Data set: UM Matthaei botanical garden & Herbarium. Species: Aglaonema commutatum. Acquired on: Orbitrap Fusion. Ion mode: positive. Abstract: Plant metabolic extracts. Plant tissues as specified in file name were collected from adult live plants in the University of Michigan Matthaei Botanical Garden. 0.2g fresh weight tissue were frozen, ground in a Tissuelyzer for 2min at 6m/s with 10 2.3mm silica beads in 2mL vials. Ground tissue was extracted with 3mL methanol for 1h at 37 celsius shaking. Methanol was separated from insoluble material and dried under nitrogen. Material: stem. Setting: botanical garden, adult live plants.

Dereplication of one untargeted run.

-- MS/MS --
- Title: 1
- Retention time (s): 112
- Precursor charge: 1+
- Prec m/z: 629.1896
132.1264 = 22
307.0996 = 385 = C10H20NaO9+
312.2985 = 23
316.0418 = 24
345.0794 = 42 = C12H18NaO10+
439.1420 = 365 = C15H28NaO13+
477.1193 = 36
481.1541 = 57
593.8417 = 24
629.1891 = 1000 = C22H38NaO19+ (precursor)
Result: Likely formula C22H38O19 ([M+Na]+, ion C22H38NaO19+). Estimated probability 0.97.
Ranked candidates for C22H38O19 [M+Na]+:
- COC1C(C(=O)O)OC(OC2C(OC3COC(OC(CO)C(O)C(O)CO)C(O)C3O)OCC(O)C2O)C(O)C1O: 0.45
- none of these: 0.55

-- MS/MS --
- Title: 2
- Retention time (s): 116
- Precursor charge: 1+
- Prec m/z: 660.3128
72.0813 = 100 = C4H10N+
145.0606 = 92 = C5H9N2O3+
177.0544 = 1000 = C10H9O3+
234.1123 = 495 = C13H16NO3+
304.2011 = 113 = C17H26N3O2+
322.2121 = 280 = C17H28N3O3+
467.2399 = 139 = C23H35N2O8+
484.2649 = 721 = C23H38N3O8+
498.2587 = 281 = C27H36N3O6+
660.3118 = 671 = C33H46N3O11+ (precursor)
Result: Likely formula C33H45N3O11 ([M+H]+, ion C33H46N3O11+). Estimated probability 0.98.
Ranked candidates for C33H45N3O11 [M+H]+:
- COc1cc(C=CC(=O)NCCCNCCCCNC(=O)C=Cc2ccc(OC3OC(CO)C(O)C(O)C3O)c(OC)c2)ccc1O (in silico): 0.09
- COc1cc(C=CC(=O)NCCCCNCCCNC(=O)C=Cc2ccc(OC3OC(CO)C(O)C(O)C3O)c(OC)c2)ccc1O (in silico): 0.07
- none of these: 0.84

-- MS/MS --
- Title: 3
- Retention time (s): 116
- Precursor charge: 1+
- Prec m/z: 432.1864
85.0290 = 48 = C4H5O2+
106.0654 = 1000 = C7H8N+
118.0653 = 27
124.0756 = 29
148.0755 = 43 = C9H10NO+
152.0707 = 30
170.0810 = 73 = C8H12NO3+
252.1230 = 82 = C13H18NO4+
414.1768 = 39
432.1867 = 181 = C19H30NO10+ (precursor)
Result: Tentative composition C19H30NO10+. Estimated probability 0.51.

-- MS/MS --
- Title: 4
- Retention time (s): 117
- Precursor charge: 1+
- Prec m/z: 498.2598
72.0814 = 650 = C4H10N+
138.0548 = 150 = C7H8NO2+
155.0815 = 152 = C7H11N2O2+
177.0545 = 260 = C10H9O3+
209.1283 = 211 = C11H17N2O2+
304.2010 = 119 = C17H26N3O2+
305.1856 = 159 = C17H25N2O3+
322.2121 = 193 = C17H28N3O3+
481.2340 = 355 = C27H33N2O6+ (loss of NH3)
498.2598 = 1000 = C27H36N3O6+ (precursor)
Result: Likely formula C27H35N3O6 ([M+H]+, ion C27H36N3O6+). Estimated probability 0.90.

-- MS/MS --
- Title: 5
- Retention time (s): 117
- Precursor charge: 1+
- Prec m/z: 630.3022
147.0438 = 346 = C9H7O2+
177.0543 = 560 = C10H9O3+
204.1018 = 366 = C12H14NO2+
234.1124 = 188 = C13H16NO3+
436.2408 = 137
437.2282 = 154 = C22H33N2O7+
454.2541 = 821 = C22H36N3O7+
468.2500 = 125 = C26H34N3O5+
484.2621 = 188 = C30H34N3O3+
630.3008 = 1000 = C32H44N3O10+ (precursor)
Result: Likely formula C32H43N3O10 ([M+H]+, ion C32H44N3O10+). Class: Cinnamic acids and derivatives. Estimated probability 0.94.

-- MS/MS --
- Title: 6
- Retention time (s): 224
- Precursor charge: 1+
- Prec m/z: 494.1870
61.0293 = 45 = C2H5O2+
69.0342 = 58 = C4H5O+
85.0289 = 1000 = C4H5O2+
91.0393 = 94 = C3H7O3+
97.0289 = 180 = C5H5O2+
109.0287 = 74 = C6H5O2+
127.0390 = 479 = C6H7O3+
145.0495 = 922 = C6H9O4+
153.0546 = 520 = C8H9O3+
163.0602 = 184 = C6H11O5+
Result: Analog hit: a known compound | C=CCc1ccc(OC2OC(COC3OC(CO)C(O)C(O)C3O)C(O)C(O)C2O)c(O)c1 | [M+NH4]+ | delta +1.9793 | +O -CH2. Ion C20H32NO13+, neutral C20H28O13. Treat the relationship as a lead only.

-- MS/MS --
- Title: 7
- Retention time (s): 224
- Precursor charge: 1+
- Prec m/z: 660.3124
72.0815 = 95 = C4H10N+
177.0545 = 1000 = C10H9O3+
234.1127 = 433 = C13H16NO3+
304.2006 = 86
322.2115 = 206 = C17H28N3O3+
337.2289 = 90 = C22H29N2O+
467.2377 = 114 = C23H35N2O8+
484.2650 = 785 = C23H38N3O8+
498.2596 = 195 = C27H36N3O6+
660.3137 = 804 = C33H46N3O11+ (precursor)
Result: Likely formula C33H45N3O11 ([M+H]+, ion C33H46N3O11+). Estimated probability 0.98.
Ranked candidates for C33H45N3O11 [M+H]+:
- COc1cc(C=CC(=O)NCCCNCCCCNC(=O)C=Cc2ccc(OC3OC(CO)C(O)C(O)C3O)c(OC)c2)ccc1O (in silico): 0.09
- COc1cc(C=CC(=O)NCCCCNCCCNC(=O)C=Cc2ccc(OC3OC(CO)C(O)C(O)C3O)c(OC)c2)ccc1O (in silico): 0.07
- none of these: 0.84

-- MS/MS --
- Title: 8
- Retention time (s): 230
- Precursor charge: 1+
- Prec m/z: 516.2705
72.0815 = 70 = C4H10N+
172.1441 = 164 = C8H18N3O+
177.0546 = 915 = C10H9O3+
234.1124 = 495 = C13H16NO3+
251.1390 = 123 = C13H19N2O3+
304.2019 = 129 = C17H26N3O2+
305.1848 = 153 = C17H25N2O3+
322.2125 = 1000 = C17H28N3O3+
348.1912 = 95 = C18H26N3O4+
498.2592 = 911 = C27H36N3O6+ (loss of H2O)
Result: Likely formula C27H37N3O7 ([M+H]+, ion C27H38N3O7+). Estimated probability 0.97.
Ranked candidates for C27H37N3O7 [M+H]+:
- COc1cc(C=CC(=O)NCCCNCCCCNC(=O)CC(O)c2ccc(O)c(OC)c2)ccc1O (in silico): 0.07
- COc1cc(C=CC(=O)NCCCCNCCCNC(=O)CC(O)c2ccc(O)c(OC)c2)ccc1O (in silico): 0.07
- none of these: 0.86

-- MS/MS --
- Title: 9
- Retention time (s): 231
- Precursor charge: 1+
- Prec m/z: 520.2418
79.9832 = 24
199.0365 = 102 = C10H8NaO3+
263.1447 = 25 = C19H19O+
337.1951 = 53 = C26H25+
337.2490 = 36
344.1934 = 176 = C17H27N3NaO3+
376.3143 = 27
390.0132 = 24
437.4620 = 25
520.2415 = 1000 = C27H35N3NaO6+ (precursor)
Result: Likely formula C27H35N3O6 ([M+Na]+, ion C27H35N3NaO6+). Another ion of the same compound would help confirm this. Estimated probability 0.92.

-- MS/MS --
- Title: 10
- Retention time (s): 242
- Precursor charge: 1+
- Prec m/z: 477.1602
69.0340 = 58 = C4H5O+
71.0498 = 235 = C4H7O+
85.0290 = 408 = C4H5O2+
129.0548 = 162 = C6H9O3+
169.0494 = 1000 = C8H9O4+
193.0473 = 51
211.0598 = 63 = C10H11O5+
261.0754 = 96 = C14H13O5+
279.0870 = 68 = C14H15O6+
337.1147 = 85 = C13H21O10+
Result: Likely formula C20H28O13 ([M+H]+, ion C20H29O13+). Estimated probability 0.92.
Ranked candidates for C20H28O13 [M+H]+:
- CC(=O)c1c(O)cc(OC2OC(CO)C(O)C(O)C2OC2OC(C)C(O)C(O)C2O)cc1O: 0.11
- CC(=O)c1c(O)cc(OC2OC(COC3OC(C)C(O)C(O)C3O)C(O)C(O)C2O)cc1O (in silico): 0.09
- none of these: 0.80

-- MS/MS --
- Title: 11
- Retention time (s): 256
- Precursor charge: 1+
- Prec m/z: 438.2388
72.0813 = 154 = C4H10N+
147.0441 = 519 = C9H7O2+
203.1177 = 70 = C12H15N2O+
204.1017 = 749 = C12H14NO2+
221.1286 = 165 = C12H17N2O2+
274.1910 = 136 = C16H24N3O+
275.1754 = 244 = C16H23N2O2+
292.2017 = 1000 = C16H26N3O2+
421.2099 = 87
438.2381 = 759 = C25H32N3O4+ (precursor)
Result: The ion is C25H32N3O4+. Estimated probability 1.00.

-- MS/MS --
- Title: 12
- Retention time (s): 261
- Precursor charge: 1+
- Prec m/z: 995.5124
177.0546 = 206 = C10H9O3+
234.1125 = 171 = C13H16NO3+
251.1385 = 35
304.2013 = 84 = C17H26N3O2+
305.1855 = 66 = C17H25N2O3+
322.2122 = 502 = C17H28N3O3+
348.1915 = 27
481.2324 = 40
498.2594 = 1000 = C27H36N3O6+
Result: The ion is C54H71N6O12+. Estimated probability 0.98.

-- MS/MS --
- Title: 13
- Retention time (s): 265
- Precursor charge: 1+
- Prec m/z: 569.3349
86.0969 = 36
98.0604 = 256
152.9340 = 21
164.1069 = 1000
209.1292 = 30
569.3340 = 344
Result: Not annotated.

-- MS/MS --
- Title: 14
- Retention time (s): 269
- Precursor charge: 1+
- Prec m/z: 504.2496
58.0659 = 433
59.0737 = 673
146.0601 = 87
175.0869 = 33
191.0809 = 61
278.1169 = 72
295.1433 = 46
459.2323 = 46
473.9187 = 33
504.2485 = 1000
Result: Unassigned.

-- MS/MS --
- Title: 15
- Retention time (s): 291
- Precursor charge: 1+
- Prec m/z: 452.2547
72.0817 = 174 = C4H10N+
177.0547 = 670 = C10H9O3+
188.1070 = 421 = C12H14NO+
205.1339 = 113 = C12H17N2O+
234.1121 = 79 = C13H16NO3+
259.1811 = 205 = C16H23N2O+
276.2065 = 1000 = C16H26N3O+
276.2343 = 82
435.2296 = 73 = C26H31N2O4+ (loss of NH3)
452.2540 = 642 = C26H34N3O4+ (precursor)
Result: Likely formula C26H33N3O4 ([M+H]+, ion C26H34N3O4+). Estimated probability 0.99.
Ranked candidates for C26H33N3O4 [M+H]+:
- COc1cc(C=CC(=O)N(CCCCN)CCCNC(=O)C=Cc2ccccc2)ccc1O (in silico): 0.12
- COc1cc(C=CC(=O)NCCCCNCCCNC(=O)C=Cc2ccccc2)ccc1O (in silico): 0.03
- none of these: 0.85

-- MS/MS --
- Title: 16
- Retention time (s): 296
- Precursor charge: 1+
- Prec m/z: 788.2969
97.0288 = 346 = C5H5O2+
155.0703 = 41 = C8H11O3+
167.0338 = 549 = C8H7O4+
175.0391 = 47 = C10H7O3+
207.0651 = 1000 = C11H11O4+
257.0817 = 46 = C15H13O4+
275.0912 = 243 = C15H15O5+
303.0853 = 87 = C16H15O6+
321.0965 = 451 = C16H17O7+
339.1054 = 105
Result: Likely formula C35H46O19 ([M+NH4]+, ion C35H50NO19+). Estimated probability 0.92.

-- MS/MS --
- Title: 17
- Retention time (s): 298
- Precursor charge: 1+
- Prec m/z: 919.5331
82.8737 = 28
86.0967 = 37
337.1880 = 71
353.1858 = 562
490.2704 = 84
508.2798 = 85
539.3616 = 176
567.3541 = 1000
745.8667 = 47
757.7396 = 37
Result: Not annotated.

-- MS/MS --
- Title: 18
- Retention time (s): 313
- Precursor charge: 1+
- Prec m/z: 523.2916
86.0969 = 1000 = C5H12N+
136.0757 = 685 = C8H10NO+
202.1225 = 340 = C13H16NO+
247.1440 = 228 = C14H19N2O2+
249.1591 = 190 = C14H21N2O2+
275.1390 = 372 = C15H19N2O3+
315.2069 = 212 = C19H27N2O2+
388.2222 = 381 = C21H30N3O4+
505.2812 = 180 = C29H37N4O4+ (loss of H2O)
523.2925 = 325 = C29H39N4O5+ (precursor)
Result: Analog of cyFLLY-dc (CC(C)CC1NC(=O)C(NC(=O)C(N)Cc2ccccc2)C(C(C)C)Oc2ccc(cc2)C=CNC1=O); mass difference +15.9949, +O. So [M+H]+ of C29H38N4O5. Likely change: an extra oxygen (hydroxylated or oxidized form). The link is tentative.

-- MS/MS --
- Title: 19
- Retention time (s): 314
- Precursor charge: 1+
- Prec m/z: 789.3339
166.0861 = 559 = C9H12NO2+
453.1655 = 553 = C24H25N2O7+
471.1754 = 742 = C24H27N2O8+
515.2022 = 436 = C26H31N2O9+
588.2341 = 556 = C32H34N3O8+
594.2449 = 545 = C31H36N3O9+
600.2332 = 632 = C33H34N3O8+
618.2458 = 488 = C33H36N3O9+
624.2526 = 583
636.2555 = 1000 = C33H38N3O10+
Result: Likely formula C41H48N4O12 ([M+H]+, ion C41H49N4O12+). Estimated probability 0.98.

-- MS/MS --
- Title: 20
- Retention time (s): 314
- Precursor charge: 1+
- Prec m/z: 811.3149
561.5577 = 41
574.2227 = 43
579.8971 = 38
657.2279 = 369 = C35H38NaO11+
674.2353 = 117
689.2549 = 436 = C36H42NaO12+
690.2661 = 116
747.3597 = 39
788.3538 = 43
811.3147 = 1000 = C41H48N4NaO12+ (precursor)
Result: Likely formula C41H48N4O12 ([M+Na]+, ion C41H48N4NaO12+). Another ion of the same compound would help confirm this. Estimated probability 0.92.
